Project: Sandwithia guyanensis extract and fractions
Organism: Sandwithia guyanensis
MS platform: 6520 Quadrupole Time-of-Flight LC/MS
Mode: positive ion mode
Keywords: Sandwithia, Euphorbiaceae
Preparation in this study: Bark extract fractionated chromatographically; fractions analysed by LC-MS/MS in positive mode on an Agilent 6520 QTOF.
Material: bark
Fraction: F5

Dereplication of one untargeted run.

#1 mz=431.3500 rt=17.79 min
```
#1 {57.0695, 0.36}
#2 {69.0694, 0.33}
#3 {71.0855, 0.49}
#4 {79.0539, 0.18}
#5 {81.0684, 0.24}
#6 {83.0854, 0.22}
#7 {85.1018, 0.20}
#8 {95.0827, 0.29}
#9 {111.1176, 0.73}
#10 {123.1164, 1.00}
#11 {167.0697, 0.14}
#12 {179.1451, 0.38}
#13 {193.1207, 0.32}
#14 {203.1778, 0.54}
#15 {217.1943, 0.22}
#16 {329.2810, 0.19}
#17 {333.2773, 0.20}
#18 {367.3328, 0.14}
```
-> Ion formula C28H47O3+; adduct and structure open.
Fragment ions: m/z 57.0695 C4H9+; m/z 69.0694 C5H9+; m/z 71.0855 C5H11+; m/z 79.0539 C6H7+; m/z 83.0854 C6H11+; m/z 85.1018 C6H13+; m/z 111.1176 C8H15+; m/z 123.1164 C9H15+; m/z 167.0697 C9H11O3+; m/z 217.1943 C16H25+

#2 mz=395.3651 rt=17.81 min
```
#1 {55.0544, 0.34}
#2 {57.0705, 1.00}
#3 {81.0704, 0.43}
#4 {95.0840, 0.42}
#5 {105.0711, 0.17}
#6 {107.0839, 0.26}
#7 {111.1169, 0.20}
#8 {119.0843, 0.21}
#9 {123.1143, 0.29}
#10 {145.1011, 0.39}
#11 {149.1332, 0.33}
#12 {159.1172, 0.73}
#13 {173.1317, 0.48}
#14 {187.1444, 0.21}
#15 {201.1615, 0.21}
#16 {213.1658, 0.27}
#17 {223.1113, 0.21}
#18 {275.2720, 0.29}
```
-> Ion formula C29H47+; adduct and structure open.
Fragment ions: m/z 55.0544 C4H7+; m/z 57.0705 C4H9+; m/z 81.0704 C6H9+; m/z 111.1169 C8H15+; m/z 145.1011 C11H13+; m/z 149.1332 C11H17+; m/z 159.1172 C12H15+; m/z 173.1317 C13H17+

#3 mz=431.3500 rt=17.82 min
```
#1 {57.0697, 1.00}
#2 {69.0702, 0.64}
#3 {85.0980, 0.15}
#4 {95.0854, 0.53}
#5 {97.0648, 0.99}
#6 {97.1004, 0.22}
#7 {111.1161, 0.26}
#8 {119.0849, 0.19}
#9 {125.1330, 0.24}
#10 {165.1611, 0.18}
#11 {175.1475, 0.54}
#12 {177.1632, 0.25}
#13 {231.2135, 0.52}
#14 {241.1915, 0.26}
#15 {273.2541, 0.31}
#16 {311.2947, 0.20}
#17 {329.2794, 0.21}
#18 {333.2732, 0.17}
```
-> Ion formula C28H47O3+; adduct and structure open.
Fragment ions: m/z 57.0697 C4H9+; m/z 69.0702 C5H9+; m/z 95.0854 C7H11+; m/z 97.0648 C6H9O+; m/z 97.1004 C7H13+; m/z 111.1161 C8H15+; m/z 119.0849 C9H11+; m/z 125.1330 C9H17+; m/z 175.1475 C13H19+; m/z 177.1632 C13H21+; m/z 311.2947 C20H39O2+

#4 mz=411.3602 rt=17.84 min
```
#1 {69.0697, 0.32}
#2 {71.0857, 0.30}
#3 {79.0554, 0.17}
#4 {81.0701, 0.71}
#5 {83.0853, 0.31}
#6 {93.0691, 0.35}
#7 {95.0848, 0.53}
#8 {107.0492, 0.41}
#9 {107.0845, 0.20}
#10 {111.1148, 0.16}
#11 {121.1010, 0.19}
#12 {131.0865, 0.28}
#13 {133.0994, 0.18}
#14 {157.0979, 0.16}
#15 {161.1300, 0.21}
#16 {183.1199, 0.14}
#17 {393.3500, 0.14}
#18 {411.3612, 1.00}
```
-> Ion formula C29H47O+; adduct and structure open. Likely class: Steroids and steroid derivatives.
Fragment ions: m/z 69.0697 C5H9+; m/z 71.0857 C5H11+; m/z 81.0701 C6H9+; m/z 83.0853 C6H11+; m/z 93.0691 C7H9+; m/z 95.0848 C7H11+; m/z 107.0492 C7H7O+; m/z 131.0865 C10H11+; m/z 393.3500 C29H45+; m/z 411.3612 C29H47O+ (precursor)
Possible structures for C29H46O [M+H]+ (probability): C=C1CCC(O)CC1=CC=C1CCCC2(C)C(CCC2C(C)C=CC(C)C(C)C)C1 0.10; 4alpha-methyl-5alpha-ergosta-8,14,24(28)-trien-3beta-ol, C=C(CCC(C)C1CC=C2C3=C(CCC21C)C1(C)CCC(O)C(C)C1CC3)C(C)C 0.04; something else 0.86

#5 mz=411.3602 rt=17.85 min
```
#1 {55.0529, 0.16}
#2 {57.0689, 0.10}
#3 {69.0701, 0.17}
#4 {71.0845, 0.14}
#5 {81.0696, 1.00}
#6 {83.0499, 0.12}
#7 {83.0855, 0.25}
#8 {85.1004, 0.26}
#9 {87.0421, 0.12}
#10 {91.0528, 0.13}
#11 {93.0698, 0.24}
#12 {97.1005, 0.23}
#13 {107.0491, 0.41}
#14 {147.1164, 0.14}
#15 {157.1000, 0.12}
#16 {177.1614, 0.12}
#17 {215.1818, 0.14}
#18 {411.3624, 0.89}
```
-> Ion formula C29H47O+; adduct and structure open.
Fragment ions: m/z 69.0701 C5H9+; m/z 81.0696 C6H9+; m/z 83.0499 C5H7O+; m/z 83.0855 C6H11+; m/z 85.1004 C6H13+; m/z 93.0698 C7H9+; m/z 97.1005 C7H13+; m/z 107.0491 C7H7O+; m/z 147.1164 C11H15+; m/z 411.3624 C29H47O+ (precursor)

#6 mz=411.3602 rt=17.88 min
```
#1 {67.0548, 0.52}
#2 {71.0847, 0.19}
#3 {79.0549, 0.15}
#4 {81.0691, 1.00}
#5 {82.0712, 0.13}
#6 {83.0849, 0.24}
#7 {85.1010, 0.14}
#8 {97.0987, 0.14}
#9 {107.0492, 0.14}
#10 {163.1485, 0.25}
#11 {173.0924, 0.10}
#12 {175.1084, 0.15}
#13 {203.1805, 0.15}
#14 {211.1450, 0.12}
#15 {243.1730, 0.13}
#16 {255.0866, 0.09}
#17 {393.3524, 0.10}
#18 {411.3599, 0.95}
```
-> Ion formula C29H47O+; adduct and structure open.
Fragment ions: m/z 67.0548 C5H7+; m/z 71.0847 C5H11+; m/z 79.0549 C6H7+; m/z 81.0691 C6H9+; m/z 83.0849 C6H11+; m/z 85.1010 C6H13+; m/z 107.0492 C7H7O+; m/z 163.1485 C12H19+; m/z 393.3524 C29H45+; m/z 411.3599 C29H47O+ (precursor)
Possible structures for C29H46O [M+H]+ (probability): CCC(CCC(C)C1CCC2C3CC=C4CC(=O)C=CC4(C)C3CCC12C)C(C)C 0.04; CC1=C(C(C)C)C1CC(C)C1CCC2C3CC=C4CC(O)CCC4(C)C3CCC12C 0.04; Calysterol, CC(C)C1=C(CC(C)C2CCC3C4CC=C5CC(O)CCC5(C)C4CCC23C)C1C 0.03; something else 0.89

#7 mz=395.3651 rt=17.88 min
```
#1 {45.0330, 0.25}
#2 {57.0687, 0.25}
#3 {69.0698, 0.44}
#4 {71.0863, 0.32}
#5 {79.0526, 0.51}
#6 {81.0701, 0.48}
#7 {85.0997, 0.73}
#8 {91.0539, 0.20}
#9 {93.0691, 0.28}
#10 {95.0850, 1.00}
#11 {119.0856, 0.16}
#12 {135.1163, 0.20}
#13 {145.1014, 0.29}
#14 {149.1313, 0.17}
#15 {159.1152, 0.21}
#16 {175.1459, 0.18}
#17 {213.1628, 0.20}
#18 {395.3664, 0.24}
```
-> Ion formula C29H47+; adduct and structure open.
Fragment ions: m/z 69.0698 C5H9+; m/z 71.0863 C5H11+; m/z 81.0701 C6H9+; m/z 91.0539 C7H7+; m/z 93.0691 C7H9+; m/z 95.0850 C7H11+; m/z 119.0856 C9H11+; m/z 135.1163 C10H15+; m/z 145.1014 C11H13+; m/z 395.3664 C29H47+ (precursor)

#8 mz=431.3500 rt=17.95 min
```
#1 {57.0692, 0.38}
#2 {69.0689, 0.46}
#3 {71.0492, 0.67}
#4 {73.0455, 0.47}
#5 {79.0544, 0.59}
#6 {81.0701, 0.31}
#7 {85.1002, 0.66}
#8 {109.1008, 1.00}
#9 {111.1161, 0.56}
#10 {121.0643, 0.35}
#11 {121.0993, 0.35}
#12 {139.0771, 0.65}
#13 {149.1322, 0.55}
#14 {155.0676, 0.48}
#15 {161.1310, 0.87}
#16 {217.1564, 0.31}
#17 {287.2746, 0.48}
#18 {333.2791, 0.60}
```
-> Ion formula C28H47O3+; adduct and structure open.
Fragment ions: m/z 57.0692 C4H9+; m/z 71.0492 C4H7O+; m/z 79.0544 C6H7+; m/z 81.0701 C6H9+; m/z 85.1002 C6H13+; m/z 109.1008 C8H13+; m/z 111.1161 C8H15+; m/z 121.0643 C8H9O+; m/z 149.1322 C11H17+; m/z 287.2746 C21H35+; m/z 333.2791 C22H37O2+

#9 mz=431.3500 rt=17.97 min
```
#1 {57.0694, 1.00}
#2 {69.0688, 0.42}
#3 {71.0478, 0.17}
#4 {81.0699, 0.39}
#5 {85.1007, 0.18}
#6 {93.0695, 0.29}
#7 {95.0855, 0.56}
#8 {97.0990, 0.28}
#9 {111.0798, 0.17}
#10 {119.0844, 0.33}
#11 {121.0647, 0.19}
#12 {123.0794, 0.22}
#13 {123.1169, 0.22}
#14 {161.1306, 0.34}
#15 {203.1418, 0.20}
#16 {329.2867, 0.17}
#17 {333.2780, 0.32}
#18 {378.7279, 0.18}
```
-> Ion formula C28H47O3+; adduct and structure open.
Fragment ions: m/z 57.0694 C4H9+; m/z 81.0699 C6H9+; m/z 85.1007 C6H13+; m/z 93.0695 C7H9+; m/z 95.0855 C7H11+; m/z 111.0798 C7H11O+; m/z 121.0647 C8H9O+; m/z 123.1169 C9H15+; m/z 333.2780 C22H37O2+

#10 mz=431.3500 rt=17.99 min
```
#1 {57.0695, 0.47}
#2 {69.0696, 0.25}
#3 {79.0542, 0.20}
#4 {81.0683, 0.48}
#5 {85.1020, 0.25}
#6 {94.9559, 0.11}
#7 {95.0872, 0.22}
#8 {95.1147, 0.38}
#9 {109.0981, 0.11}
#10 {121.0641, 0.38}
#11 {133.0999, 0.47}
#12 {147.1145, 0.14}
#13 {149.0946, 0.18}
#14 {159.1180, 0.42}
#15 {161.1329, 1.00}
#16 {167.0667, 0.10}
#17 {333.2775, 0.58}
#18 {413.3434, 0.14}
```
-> Ion formula C28H47O3+; adduct and structure open.
Fragment ions: m/z 57.0695 C4H9+; m/z 69.0696 C5H9+; m/z 79.0542 C6H7+; m/z 85.1020 C6H13+; m/z 121.0641 C8H9O+; m/z 161.1329 C12H17+; m/z 333.2775 C22H37O2+; m/z 413.3434 C28H45O2+

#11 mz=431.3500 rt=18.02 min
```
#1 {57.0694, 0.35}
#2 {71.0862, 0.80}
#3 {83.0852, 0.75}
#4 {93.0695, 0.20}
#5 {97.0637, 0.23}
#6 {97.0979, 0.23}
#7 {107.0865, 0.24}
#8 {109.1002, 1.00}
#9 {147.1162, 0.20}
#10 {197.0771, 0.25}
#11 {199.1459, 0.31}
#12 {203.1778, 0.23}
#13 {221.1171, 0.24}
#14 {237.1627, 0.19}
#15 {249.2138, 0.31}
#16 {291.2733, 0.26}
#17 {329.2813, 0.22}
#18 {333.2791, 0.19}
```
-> Ion formula C28H47O3+; adduct and structure open.
Fragment ions: m/z 57.0694 C4H9+; m/z 71.0862 C5H11+; m/z 83.0852 C6H11+; m/z 93.0695 C7H9+; m/z 107.0865 C8H11+; m/z 109.1002 C8H13+; m/z 147.1162 C11H15+; m/z 221.1171 C13H17O3+; m/z 333.2791 C22H37O2+

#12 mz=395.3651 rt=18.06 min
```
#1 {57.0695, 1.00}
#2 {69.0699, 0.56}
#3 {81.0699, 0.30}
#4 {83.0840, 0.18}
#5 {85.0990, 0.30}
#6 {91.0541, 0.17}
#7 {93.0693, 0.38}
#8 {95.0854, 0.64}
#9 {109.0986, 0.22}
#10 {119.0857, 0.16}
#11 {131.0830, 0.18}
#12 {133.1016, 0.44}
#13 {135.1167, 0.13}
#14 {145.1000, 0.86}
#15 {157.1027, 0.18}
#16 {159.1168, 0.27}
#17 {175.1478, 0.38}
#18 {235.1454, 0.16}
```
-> Ion formula C29H47+; adduct and structure open.
Fragment ions: m/z 57.0695 C4H9+; m/z 69.0699 C5H9+; m/z 81.0699 C6H9+; m/z 91.0541 C7H7+; m/z 93.0693 C7H9+; m/z 95.0854 C7H11+; m/z 119.0857 C9H11+; m/z 133.1016 C10H13+; m/z 135.1167 C10H15+; m/z 159.1168 C12H15+; m/z 175.1478 C13H19+

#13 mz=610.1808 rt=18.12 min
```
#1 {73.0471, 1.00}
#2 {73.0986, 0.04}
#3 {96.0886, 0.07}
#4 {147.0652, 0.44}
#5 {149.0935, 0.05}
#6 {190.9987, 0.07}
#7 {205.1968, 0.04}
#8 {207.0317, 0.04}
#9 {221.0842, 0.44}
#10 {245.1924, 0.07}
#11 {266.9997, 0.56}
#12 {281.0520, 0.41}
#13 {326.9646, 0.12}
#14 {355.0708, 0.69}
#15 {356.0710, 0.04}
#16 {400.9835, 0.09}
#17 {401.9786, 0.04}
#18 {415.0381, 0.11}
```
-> Unassigned.

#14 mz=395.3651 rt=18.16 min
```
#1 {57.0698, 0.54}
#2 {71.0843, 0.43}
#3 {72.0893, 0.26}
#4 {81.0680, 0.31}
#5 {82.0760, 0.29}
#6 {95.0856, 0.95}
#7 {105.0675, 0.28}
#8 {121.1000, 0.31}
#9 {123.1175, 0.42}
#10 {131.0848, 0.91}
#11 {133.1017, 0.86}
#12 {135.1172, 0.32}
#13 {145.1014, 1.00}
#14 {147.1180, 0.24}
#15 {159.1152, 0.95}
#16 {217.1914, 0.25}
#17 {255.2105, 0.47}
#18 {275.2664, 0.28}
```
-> Ion formula C29H47+; adduct and structure open. Likely class: Steroids and steroid derivatives.
Fragment ions: m/z 57.0698 C4H9+; m/z 95.0856 C7H11+; m/z 123.1175 C9H15+; m/z 131.0848 C10H11+; m/z 133.1017 C10H13+; m/z 135.1172 C10H15+; m/z 145.1014 C11H13+; m/z 255.2105 C19H27+

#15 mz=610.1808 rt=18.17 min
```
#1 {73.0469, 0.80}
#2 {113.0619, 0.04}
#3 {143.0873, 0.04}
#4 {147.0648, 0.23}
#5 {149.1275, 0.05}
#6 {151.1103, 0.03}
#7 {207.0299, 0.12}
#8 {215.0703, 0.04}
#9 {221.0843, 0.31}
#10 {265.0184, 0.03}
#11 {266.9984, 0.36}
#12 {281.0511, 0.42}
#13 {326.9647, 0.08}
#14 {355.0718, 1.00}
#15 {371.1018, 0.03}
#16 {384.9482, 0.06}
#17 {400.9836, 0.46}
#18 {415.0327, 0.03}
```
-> Not annotated.

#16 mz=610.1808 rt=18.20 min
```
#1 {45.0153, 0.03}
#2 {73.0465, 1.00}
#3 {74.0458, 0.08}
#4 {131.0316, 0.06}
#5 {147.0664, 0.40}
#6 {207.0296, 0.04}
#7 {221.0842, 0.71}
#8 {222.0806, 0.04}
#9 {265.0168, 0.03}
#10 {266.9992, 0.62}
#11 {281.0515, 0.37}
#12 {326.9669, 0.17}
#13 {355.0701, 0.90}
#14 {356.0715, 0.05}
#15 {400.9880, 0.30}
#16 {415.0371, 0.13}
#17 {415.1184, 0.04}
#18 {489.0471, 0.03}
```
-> No annotation.

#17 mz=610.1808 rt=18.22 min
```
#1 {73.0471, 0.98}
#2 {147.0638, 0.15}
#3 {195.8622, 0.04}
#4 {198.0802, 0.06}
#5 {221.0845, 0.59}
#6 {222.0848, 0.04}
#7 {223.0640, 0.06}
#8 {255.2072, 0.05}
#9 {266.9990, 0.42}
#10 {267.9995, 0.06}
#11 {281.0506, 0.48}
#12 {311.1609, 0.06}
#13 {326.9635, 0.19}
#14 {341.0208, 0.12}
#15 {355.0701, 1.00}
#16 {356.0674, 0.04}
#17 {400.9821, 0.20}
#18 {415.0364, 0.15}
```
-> No annotation.

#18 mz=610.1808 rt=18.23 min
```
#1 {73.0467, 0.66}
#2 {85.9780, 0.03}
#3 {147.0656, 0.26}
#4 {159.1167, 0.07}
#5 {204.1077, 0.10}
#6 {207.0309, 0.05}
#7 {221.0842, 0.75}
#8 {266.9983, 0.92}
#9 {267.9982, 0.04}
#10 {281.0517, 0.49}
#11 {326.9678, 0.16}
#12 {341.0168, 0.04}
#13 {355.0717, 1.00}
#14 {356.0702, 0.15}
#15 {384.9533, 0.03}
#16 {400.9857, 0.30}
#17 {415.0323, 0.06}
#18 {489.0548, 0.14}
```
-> Unknown.

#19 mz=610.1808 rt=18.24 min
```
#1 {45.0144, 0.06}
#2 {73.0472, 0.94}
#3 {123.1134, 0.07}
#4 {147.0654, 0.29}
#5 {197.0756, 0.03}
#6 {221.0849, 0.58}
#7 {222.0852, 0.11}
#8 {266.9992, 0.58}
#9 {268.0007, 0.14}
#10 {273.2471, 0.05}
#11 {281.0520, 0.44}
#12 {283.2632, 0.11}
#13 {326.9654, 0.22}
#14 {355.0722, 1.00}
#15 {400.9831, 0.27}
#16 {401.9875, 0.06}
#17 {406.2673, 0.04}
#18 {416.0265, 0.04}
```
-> Unassigned.

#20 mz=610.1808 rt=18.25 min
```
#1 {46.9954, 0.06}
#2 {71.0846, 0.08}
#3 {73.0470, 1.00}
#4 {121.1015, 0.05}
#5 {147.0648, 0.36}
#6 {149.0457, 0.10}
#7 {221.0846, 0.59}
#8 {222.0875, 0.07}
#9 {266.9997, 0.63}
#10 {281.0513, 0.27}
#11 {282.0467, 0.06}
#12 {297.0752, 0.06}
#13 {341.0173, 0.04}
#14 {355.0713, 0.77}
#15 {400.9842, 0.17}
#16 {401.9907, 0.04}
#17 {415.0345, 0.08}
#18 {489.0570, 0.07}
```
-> Unassigned.

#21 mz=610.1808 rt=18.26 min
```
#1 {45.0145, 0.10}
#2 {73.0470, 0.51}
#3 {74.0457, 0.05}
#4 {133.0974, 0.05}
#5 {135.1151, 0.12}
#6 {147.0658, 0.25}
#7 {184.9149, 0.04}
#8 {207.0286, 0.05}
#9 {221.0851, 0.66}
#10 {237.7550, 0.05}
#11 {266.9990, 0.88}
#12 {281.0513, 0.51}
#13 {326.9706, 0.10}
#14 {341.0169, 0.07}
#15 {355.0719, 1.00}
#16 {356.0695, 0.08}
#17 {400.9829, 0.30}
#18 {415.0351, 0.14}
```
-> No annotation.

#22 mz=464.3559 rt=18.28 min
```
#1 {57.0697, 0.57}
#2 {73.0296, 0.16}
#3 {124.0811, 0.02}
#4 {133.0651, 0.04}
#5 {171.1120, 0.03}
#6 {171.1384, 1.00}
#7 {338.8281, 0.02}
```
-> Tetraethylene glycol di(2-ethylhexanoate), CCCCC(CC)C(=O)OCCOCCOCCOCCOC(=O)C(CC)CCCC; C24H46O7, [M+NH4]+. No standard was run. Likely class: Fatty Acyls.
Fragment ions: m/z 57.0697 C4H9+; m/z 133.0651 C9H9O+; m/z 171.1384 C10H19O2+
Possible structures for C24H46O7 [M+NH4]+ (probability): Tetraethylene glycol di(2-ethylhexanoate), CCCCC(CC)C(=O)OCCOCCOCCOCCOC(=O)C(CC)CCCC 0.91; something else 0.09

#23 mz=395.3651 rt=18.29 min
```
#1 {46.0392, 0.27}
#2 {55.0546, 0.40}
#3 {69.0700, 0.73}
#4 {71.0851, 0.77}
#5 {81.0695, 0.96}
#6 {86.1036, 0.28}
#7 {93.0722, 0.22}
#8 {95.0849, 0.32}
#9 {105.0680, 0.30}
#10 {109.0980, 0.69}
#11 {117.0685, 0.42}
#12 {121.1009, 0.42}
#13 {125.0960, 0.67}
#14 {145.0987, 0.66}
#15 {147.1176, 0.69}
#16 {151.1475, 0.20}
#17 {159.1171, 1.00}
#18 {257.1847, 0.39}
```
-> Ion formula C29H47+; adduct and structure open.
Fragment ions: m/z 55.0546 C4H7+; m/z 69.0700 C5H9+; m/z 71.0851 C5H11+; m/z 81.0695 C6H9+; m/z 95.0849 C7H11+; m/z 147.1176 C11H15+; m/z 151.1475 C11H19+; m/z 159.1171 C12H15+

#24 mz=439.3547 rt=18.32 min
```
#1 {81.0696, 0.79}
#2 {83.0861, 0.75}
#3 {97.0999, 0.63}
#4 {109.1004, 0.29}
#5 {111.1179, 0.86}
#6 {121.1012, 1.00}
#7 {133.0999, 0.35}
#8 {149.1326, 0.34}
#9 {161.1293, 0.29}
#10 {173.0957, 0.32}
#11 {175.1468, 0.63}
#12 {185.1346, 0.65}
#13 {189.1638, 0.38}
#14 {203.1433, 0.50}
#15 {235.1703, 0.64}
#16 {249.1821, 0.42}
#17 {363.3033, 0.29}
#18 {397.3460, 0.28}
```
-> Ion formula C30H47O2+; adduct and structure open.
Fragment ions: m/z 81.0696 C6H9+; m/z 83.0861 C6H11+; m/z 109.1004 C8H13+; m/z 111.1179 C8H15+; m/z 149.1326 C11H17+; m/z 173.0957 C12H13O+; m/z 189.1638 C14H21+; m/z 203.1433 C14H19O+; m/z 235.1703 C15H23O2+; m/z 363.3033 C27H39+; m/z 397.3460 C28H45O+

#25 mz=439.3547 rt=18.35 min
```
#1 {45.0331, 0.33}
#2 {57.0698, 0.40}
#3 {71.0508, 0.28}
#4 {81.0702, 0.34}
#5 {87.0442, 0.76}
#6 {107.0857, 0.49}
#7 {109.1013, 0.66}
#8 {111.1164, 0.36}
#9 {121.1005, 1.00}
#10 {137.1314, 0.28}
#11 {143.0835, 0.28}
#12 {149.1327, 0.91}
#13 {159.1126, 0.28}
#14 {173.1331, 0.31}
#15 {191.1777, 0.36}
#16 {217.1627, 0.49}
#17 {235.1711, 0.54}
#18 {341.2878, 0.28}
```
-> Ion formula C30H47O2+; adduct and structure open. Likely class: Prenol lipids.
Fragment ions: m/z 45.0331 C2H5O+; m/z 57.0698 C4H9+; m/z 81.0702 C6H9+; m/z 87.0442 C4H7O2+; m/z 107.0857 C8H11+; m/z 109.1013 C8H13+; m/z 111.1164 C8H15+; m/z 149.1327 C11H17+; m/z 173.1331 C13H17+

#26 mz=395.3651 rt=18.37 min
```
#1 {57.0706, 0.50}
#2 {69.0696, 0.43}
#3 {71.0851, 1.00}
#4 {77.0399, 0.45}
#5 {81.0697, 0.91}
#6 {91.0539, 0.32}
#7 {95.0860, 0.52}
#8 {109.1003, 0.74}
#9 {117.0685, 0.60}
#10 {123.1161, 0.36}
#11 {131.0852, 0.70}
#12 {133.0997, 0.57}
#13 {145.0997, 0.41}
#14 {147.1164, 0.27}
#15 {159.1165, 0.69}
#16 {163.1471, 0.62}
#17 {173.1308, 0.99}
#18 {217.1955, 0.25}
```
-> Ion formula C29H47+; adduct and structure open. Likely class: Steroids and steroid derivatives.
Fragment ions: m/z 57.0706 C4H9+; m/z 69.0696 C5H9+; m/z 71.0851 C5H11+; m/z 81.0697 C6H9+; m/z 91.0539 C7H7+; m/z 95.0860 C7H11+; m/z 109.1003 C8H13+; m/z 123.1161 C9H15+; m/z 131.0852 C10H11+; m/z 147.1164 C11H15+; m/z 159.1165 C12H15+; m/z 217.1955 C16H25+

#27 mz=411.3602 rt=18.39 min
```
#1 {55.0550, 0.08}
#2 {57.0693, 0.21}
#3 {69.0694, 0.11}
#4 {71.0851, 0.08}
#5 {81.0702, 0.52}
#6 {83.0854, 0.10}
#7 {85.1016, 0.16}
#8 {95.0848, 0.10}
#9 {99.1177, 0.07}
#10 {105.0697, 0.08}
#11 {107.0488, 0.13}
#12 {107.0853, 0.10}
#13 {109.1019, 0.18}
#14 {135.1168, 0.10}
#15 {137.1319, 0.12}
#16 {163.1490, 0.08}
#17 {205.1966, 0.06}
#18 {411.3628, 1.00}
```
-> Ion formula C29H47O+; adduct and structure open.
Fragment ions: m/z 55.0550 C4H7+; m/z 57.0693 C4H9+; m/z 69.0694 C5H9+; m/z 71.0851 C5H11+; m/z 81.0702 C6H9+; m/z 83.0854 C6H11+; m/z 85.1016 C6H13+; m/z 95.0848 C7H11+; m/z 99.1177 C7H15+; m/z 105.0697 C8H9+; m/z 107.0488 C7H7O+; m/z 107.0853 C8H11+; m/z 109.1019 C8H13+; m/z 135.1168 C10H15+; m/z 137.1319 C10H17+; m/z 163.1490 C12H19+; m/z 411.3628 C29H47O+ (precursor)

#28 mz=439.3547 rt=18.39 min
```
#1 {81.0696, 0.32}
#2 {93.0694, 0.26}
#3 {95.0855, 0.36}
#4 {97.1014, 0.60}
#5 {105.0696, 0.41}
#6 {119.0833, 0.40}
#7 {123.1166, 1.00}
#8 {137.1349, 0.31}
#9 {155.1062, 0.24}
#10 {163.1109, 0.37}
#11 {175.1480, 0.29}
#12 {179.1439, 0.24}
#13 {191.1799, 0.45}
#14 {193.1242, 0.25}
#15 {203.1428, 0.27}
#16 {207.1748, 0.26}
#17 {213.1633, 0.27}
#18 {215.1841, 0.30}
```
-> Ion formula C30H47O2+; adduct and structure open.
Fragment ions: m/z 81.0696 C6H9+; m/z 93.0694 C7H9+; m/z 95.0855 C7H11+; m/z 97.1014 C7H13+; m/z 105.0696 C8H9+; m/z 123.1166 C9H15+; m/z 155.1062 C9H15O2+; m/z 163.1109 C11H15O+; m/z 175.1480 C13H19+; m/z 179.1439 C12H19O+; m/z 191.1799 C14H23+; m/z 203.1428 C14H19O+; m/z 207.1748 C14H23O+; m/z 213.1633 C16H21+

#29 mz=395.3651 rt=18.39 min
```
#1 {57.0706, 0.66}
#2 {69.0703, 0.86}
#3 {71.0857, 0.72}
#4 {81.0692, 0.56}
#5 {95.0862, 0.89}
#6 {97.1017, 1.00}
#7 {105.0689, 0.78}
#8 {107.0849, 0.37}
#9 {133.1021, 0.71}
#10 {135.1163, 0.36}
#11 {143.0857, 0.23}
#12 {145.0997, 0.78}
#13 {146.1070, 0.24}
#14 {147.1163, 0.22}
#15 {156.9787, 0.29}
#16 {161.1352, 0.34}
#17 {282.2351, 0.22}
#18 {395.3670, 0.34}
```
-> Ion formula C29H47+; adduct and structure open.
Fragment ions: m/z 57.0706 C4H9+; m/z 69.0703 C5H9+; m/z 71.0857 C5H11+; m/z 81.0692 C6H9+; m/z 95.0862 C7H11+; m/z 97.1017 C7H13+; m/z 107.0849 C8H11+; m/z 133.1021 C10H13+; m/z 135.1163 C10H15+; m/z 143.0857 C11H11+; m/z 147.1163 C11H15+; m/z 282.2351 C21H30+•; m/z 395.3670 C29H47+ (precursor)
